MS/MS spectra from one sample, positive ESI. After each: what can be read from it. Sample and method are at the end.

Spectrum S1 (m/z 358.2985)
pic 81.073 / 4
pic 85.031 / 100 [C4H5O2+]
pic 95.087 / 4 [C7H11+]
pic 105.035 / 60 [C7H5O+]
pic 105.074 / 4
pic 106.040 / 5
pic 121.030 / 63 [C7H5O2+]
pic 133.064 / 6
pic 144.103 / 15 [C7H14NO2+]
pic 145.105 / 4
pic 149.061 / 14 [C9H9O2+]
pic 151.117 / 4
pic 156.095 / 4
pic 163.077 / 71 [C10H11O2+]
pic 179.071 / 43
pic 180.077 / 5
pic 189.109 / 4
pic 215.205 / 6 [C13H27O2+]
pic 299.226 / 20 [C17H31O4+ (loss of C3H9N)]
pic 300.233 / 5
pic 356.358 / 8
pic 358.299 / 39 [C20H40NO4+ precursor]
-> Lipid: CAR 13:0 (C20H39NO4, [M+H]+). RT = 6.0 min

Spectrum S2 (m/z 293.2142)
pic 81.072 / 6 [C6H9+]
pic 91.057 / 4 [C7H7+]
pic 95.050 / 7 [C6H7O+]
pic 105.070 / 4 [C8H9+]
pic 109.068 / 4 [C7H9O+]
pic 109.103 / 6 [C8H13+]
pic 121.065 / 8 [C8H9O+]
pic 121.104 / 4
pic 131.088 / 12 [C10H11+]
pic 135.080 / 4
pic 135.126 / 4
pic 147.084 / 4 [C10H11O+]
pic 151.115 / 27 [C10H15O+]
pic 163.114 / 4 [C11H15O+]
pic 165.130 / 5 [C11H17O+]
pic 197.013 / 5
pic 215.024 / 6
pic 293.215 / 100 [C18H29O3+ precursor]
-> Composition C18H29O3+; not identified further. Confidence 1.00. RT = 6.3 min

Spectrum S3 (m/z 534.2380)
pic 89.063 / 4
pic 105.036 / 10 [C7H5O+]
pic 113.062 / 3
pic 133.088 / 3
pic 147.104 / 2
pic 149.062 / 100 [C9H9O2+]
pic 150.065 / 12
pic 193.088 / 10 [C11H13O3+]
pic 347.111 / 2
pic 351.149 / 4
pic 531.370 / 3
pic 532.373 / 2
-> Likely formula C27H32O10 ([M+NH4]+, ion C27H36NO10+). Class: Benzene and substituted derivatives. Confidence 0.95. RT = 6.4 min.
Chance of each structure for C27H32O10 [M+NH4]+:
  O=C(CCCC(=O)OCCOCCOC(=O)c1ccccc1)OCCOCCOC(=O)c1ccccc1 (in silico): 0.20
  none of these: 0.80

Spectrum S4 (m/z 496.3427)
pic 86.099 / 5 [C5H12N+]
pic 104.109 / 24 [C5H14NO+]
pic 125.002 / 7 [C2H6O4P+]
pic 184.075 / 100 [C5H15NO4P+]
pic 185.078 / 7
pic 258.112 / 3
pic 313.276 / 5 [C19H37O3+]
pic 478.333 / 5 [C24H49NO6P+ (loss of H2O)]
pic 496.344 / 20 [C24H51NO7P+ precursor]
-> lysophosphatidylcholine; LPC 16:0; C24H50NO7P; [M+H]+. RT = 6.5 min

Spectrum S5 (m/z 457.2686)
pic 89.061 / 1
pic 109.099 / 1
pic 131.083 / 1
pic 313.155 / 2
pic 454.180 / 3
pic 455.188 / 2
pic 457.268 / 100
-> Not annotated. RT = 6.7 min

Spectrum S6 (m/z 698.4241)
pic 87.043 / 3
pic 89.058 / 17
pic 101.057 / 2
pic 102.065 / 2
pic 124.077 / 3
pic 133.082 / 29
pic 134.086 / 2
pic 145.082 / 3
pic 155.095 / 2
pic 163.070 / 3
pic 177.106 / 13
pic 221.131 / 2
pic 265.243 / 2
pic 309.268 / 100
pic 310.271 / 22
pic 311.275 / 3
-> No annotation. RT = 6.7 min

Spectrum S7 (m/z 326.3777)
pic 184.206 / 2 [C12H26N+]
pic 186.222 / 23 [C12H28N+]
pic 187.225 / 3
pic 326.378 / 100 [C22H48N+ precursor]
-> [M]+ of C22H48N: Didecyl-dimethylammonium, CCCCCCCCCC[N+](C)(C)CCCCCCCCCC, or an isomer much like it. Class: Organonitrogen compounds. Confidence 0.96. RT = 7.9 min.
Chance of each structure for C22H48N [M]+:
  Didecyl-dimethylammonium, CCCCCCCCCC[N+](C)(C)CCCCCCCCCC: 0.96
  none of these: 0.04

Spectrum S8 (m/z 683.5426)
pic 231.143 / 6
pic 350.258 / 29
pic 350.760 / 12
pic 351.261 / 4
pic 353.266 / 100 [C19H38NaO4+]
pic 354.270 / 22
pic 355.271 / 2
pic 387.242 / 2
pic 681.454 / 7
-> Composition C38H76NaO8+; not identified further. Confidence 0.99. RT = 8.0 min

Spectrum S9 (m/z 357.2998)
pic 67.057 / 9
pic 69.070 / 7
pic 79.057 / 15
pic 81.072 / 46 [C6H9+]
pic 83.087 / 35 [C6H11+]
pic 85.103 / 10 [C6H13+]
pic 93.070 / 43 [C7H9+]
pic 95.087 / 56 [C7H11+]
pic 97.066 / 9 [C6H9O+]
pic 97.102 / 37 [C7H13+]
pic 105.035 / 24
pic 107.087 / 38 [C8H11+]
pic 109.102 / 68 [C8H13+]
pic 111.081 / 20 [C7H11O+]
pic 111.119 / 20 [C8H15+]
pic 121.102 / 67 [C9H13+]
pic 123.116 / 18
pic 135.118 / 100 [C10H15+]
pic 136.124 / 9
pic 137.134 / 10 [C10H17+]
pic 149.133 / 44 [C11H17+]
pic 151.149 / 13 [C11H19+]
pic 153.127 / 8 [C10H17O+]
pic 163.075 / 13
pic 163.147 / 14
pic 164.151 / 8
pic 177.163 / 11 [C13H21+]
pic 191.181 / 8 [C14H23+]
pic 205.195 / 10
pic 215.024 / 8
pic 247.242 / 71 [C18H31+]
pic 248.246 / 9
pic 265.254 / 52 [C18H33O+ (loss of C3H8O3)]
pic 339.217 / 7
pic 339.290 / 35 [C21H39O3+ (loss of H2O)]
pic 355.284 / 28
-> [M+H]+ of MG 18:1, C21H40O4; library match, given at the level the spectrum supports. Double-bond position and branching are not determined. RT = 8.1 min

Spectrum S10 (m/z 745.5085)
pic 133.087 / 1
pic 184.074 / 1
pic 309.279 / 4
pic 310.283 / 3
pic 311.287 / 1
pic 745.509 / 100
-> Likely formula C38H74O12 ([M+Na]+, ion C38H74NaO12+). Another ion of the same compound would help confirm this. Confidence 0.93. RT = 8.5 min

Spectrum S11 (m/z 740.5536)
pic 89.061 / 5 [C4H9O2+]
pic 133.087 / 9
pic 177.113 / 4
pic 309.280 / 100 [C20H37O2+]
pic 310.283 / 23
pic 311.286 / 3
pic 353.306 / 2
pic 723.527 / 2
pic 740.553 / 4 [C38H78NO12+ precursor]
-> Likely formula C38H74O12 ([M+NH4]+, ion C38H78NO12+). Class: Fatty Acyls. Confidence 0.98. RT = 8.5 min.
Chance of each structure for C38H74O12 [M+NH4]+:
  CCCCCCCCC=CCCCCCCCC(=O)OCCOCCOCCOCCOCCOCCOCCOCCOCCOCCO (in silico): 0.22
  none of these: 0.78

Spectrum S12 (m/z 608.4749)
pic 89.061 / 3
pic 133.087 / 4
pic 309.280 / 100 [C20H37O2+]
pic 310.283 / 20
pic 311.287 / 3
-> Likely formula C32H62O9 ([M+NH4]+, ion C32H66NO9+). Class: Fatty Acyls. Confidence 0.99. RT = 8.6 min.
Chance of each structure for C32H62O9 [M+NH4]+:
  CCCCCCCCC=CCCCCCCCC(=O)OCCOCCOCCOCCOCCOCCOCCO (in silico): 0.17
  none of these: 0.83

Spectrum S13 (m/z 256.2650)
pic 69.071 / 8 [C5H9+]
pic 70.068 / 12
pic 83.087 / 8 [C6H11+]
pic 84.083 / 45 [C5H10N+]
pic 97.103 / 15 [C7H13+]
pic 98.098 / 8 [C6H12N+]
pic 238.254 / 26 [C16H32N+ (loss of H2O)]
pic 256.265 / 100 [C16H34NO+ precursor]
-> Likely formula C16H33NO ([M+H]+, ion C16H34NO+). Confidence 0.99. RT = 8.7 min

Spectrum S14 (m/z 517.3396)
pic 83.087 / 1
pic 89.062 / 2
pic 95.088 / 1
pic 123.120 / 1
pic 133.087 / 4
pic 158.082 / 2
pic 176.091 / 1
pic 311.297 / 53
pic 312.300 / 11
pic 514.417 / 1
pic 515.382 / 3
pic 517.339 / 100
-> No confident match or formula. RT = 8.8 min

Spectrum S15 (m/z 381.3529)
pic 81.073 / 20
pic 83.088 / 6
pic 91.056 / 6 [C7H7+]
pic 93.071 / 8 [C7H9+]
pic 95.088 / 30 [C7H11+]
pic 105.072 / 22 [C8H9+]
pic 107.086 / 11 [C8H11+]
pic 109.103 / 17 [C8H13+]
pic 117.071 / 12 [C9H9+]
pic 119.086 / 24 [C9H11+]
pic 121.099 / 12
pic 123.117 / 18 [C9H15+]
pic 131.087 / 32 [C10H11+]
pic 133.103 / 33
pic 135.119 / 16 [C10H15+]
pic 143.088 / 8 [C11H11+]
pic 145.102 / 100 [C11H13+]
pic 147.118 / 38 [C11H15+]
pic 149.135 / 8 [C11H17+]
pic 157.102 / 16 [C12H13+]
pic 159.118 / 67 [C12H15+]
pic 160.122 / 7
pic 161.132 / 13
pic 171.120 / 7 [C13H15+]
pic 173.135 / 19 [C13H17+]
pic 175.146 / 8
pic 185.134 / 17 [C14H17+]
pic 187.148 / 9 [C14H19+]
pic 199.151 / 16 [C15H19+]
pic 213.167 / 11 [C16H21+]
pic 227.177 / 15
pic 233.225 / 9
pic 255.212 / 10 [C19H27+]
pic 261.259 / 8 [C19H33+]
pic 315.300 / 6
pic 381.353 / 48 [C28H45+ precursor]
-> Composition C28H45+; not identified further. Confidence 0.97. RT = 9.0 min

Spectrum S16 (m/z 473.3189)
pic 106.049 / 3
pic 107.051 / 2
pic 249.068 / 25 [C13H14O3P+]
pic 250.073 / 4
pic 305.131 / 47 [C17H22O3P+]
pic 306.136 / 9
pic 361.194 / 100 [C21H30O3P+]
pic 362.197 / 25
pic 363.200 / 4
pic 417.257 / 24 [C25H38O3P+ (loss of C4H8)]
pic 418.256 / 3
pic 473.318 / 3 [C29H46O3P+ precursor]
-> Likely formula C29H45O3P ([M+H]+, ion C29H46O3P+). Class: Benzene and substituted derivatives. Confidence 0.94. RT = 9.3 min.
Chance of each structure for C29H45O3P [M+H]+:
  CC(C)(C)c1ccc(OP(C)(=O)Oc2ccc(C(C)(C)C)cc2C(C)(C)C)c(C(C)(C)C)c1: 0.25
  bis(2,4-ditert-butylphenyl) methyl phosphite, COP(Oc1ccc(C(C)(C)C)cc1C(C)(C)C)Oc1ccc(C(C)(C)C)cc1C(C)(C)C: 0.14
  Cc1cc(C(C)(C)C)c(OP(O)Oc2ccc(C(C)(C)C)cc2C(C)(C)C)c(C(C)(C)C)c1: 0.11
  none of these: 0.50

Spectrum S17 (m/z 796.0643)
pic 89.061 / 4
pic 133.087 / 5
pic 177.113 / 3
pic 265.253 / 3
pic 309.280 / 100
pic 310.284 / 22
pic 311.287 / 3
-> No confident match or formula. RT = 9.4 min

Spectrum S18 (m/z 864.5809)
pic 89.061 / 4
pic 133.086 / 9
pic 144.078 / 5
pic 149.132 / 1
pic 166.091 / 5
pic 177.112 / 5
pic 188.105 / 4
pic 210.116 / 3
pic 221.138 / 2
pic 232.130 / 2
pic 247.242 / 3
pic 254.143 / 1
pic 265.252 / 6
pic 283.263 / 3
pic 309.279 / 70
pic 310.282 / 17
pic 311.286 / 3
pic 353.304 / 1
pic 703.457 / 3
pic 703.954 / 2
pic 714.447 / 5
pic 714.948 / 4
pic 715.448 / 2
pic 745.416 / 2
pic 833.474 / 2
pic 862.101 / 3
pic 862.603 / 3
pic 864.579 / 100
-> No confident match or formula. RT = 10.1 min

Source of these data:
Source: Homo sapiens
Acquired on: maXis
Preparation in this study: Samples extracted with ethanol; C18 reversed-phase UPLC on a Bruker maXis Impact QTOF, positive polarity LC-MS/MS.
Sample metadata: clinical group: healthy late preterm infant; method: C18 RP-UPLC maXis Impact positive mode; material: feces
